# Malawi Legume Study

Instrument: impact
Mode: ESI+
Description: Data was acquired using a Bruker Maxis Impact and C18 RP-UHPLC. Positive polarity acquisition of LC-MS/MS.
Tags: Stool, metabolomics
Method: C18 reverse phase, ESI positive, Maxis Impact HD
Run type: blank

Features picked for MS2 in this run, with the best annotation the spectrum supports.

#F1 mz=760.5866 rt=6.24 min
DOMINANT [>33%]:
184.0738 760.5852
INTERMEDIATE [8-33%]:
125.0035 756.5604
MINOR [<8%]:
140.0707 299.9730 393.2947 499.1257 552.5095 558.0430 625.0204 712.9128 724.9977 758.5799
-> Fragments are those of a phosphatidylcholine. Mass fits PC 34:1, C42H82NO8P, as [M+H]+. Sum composition; the individual chains are not resolved.
Peak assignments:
  m/z 140.0707 C7H10NO2+
  m/z 184.0738 C5H15NO4P+

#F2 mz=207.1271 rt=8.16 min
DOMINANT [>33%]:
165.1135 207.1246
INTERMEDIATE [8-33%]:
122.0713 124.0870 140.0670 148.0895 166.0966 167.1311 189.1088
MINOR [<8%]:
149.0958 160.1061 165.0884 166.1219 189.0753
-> Ion formula C10H15N4O+; adduct and structure open.
Peak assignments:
  m/z 122.0713 C6H8N3+ (C4H7NO lost)
  m/z 124.0870 C6H10N3+ (C4H5NO lost)
  m/z 165.1135 C8H13N4+ (C2H2O lost)
  m/z 166.0966 C8H12N3O+ (C2H3N lost)
  m/z 207.1246 C10H15N4O+ (precursor)

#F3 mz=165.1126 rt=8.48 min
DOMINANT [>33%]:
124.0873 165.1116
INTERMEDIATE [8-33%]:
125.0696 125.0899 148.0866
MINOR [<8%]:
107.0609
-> Ion formula C8H13N4+; adduct and structure open.
Peak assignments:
  m/z 107.0609 C6H7N2+ (C2H6N2 lost)
  m/z 124.0873 C6H10N3+ (C2H3N lost)
  m/z 148.0866 C8H10N3+ (NH3 lost)
  m/z 165.1116 C8H13N4+ (precursor)

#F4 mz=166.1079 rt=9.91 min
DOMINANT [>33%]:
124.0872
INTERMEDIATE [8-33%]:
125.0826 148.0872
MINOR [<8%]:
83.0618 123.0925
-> C7H12N5+; most likely C7H11N5 as [M+H]+. No structure assigned.
Chance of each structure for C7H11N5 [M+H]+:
  2-(4,6-dimethylpyrimidin-2-yl)guanidine, Cc1cc(C)nc(N=C(N)N)n1 21%
  2-(2,6-dimethylpyrimidin-4-yl)guanidine, Cc1cc(N=C(N)N)nc(C)n1 8%
  something else 71%
Peak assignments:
  m/z 124.0872 C6H10N3+ (CH2N2 lost)
  m/z 125.0826 C5H9N4+ (C2H3N lost)
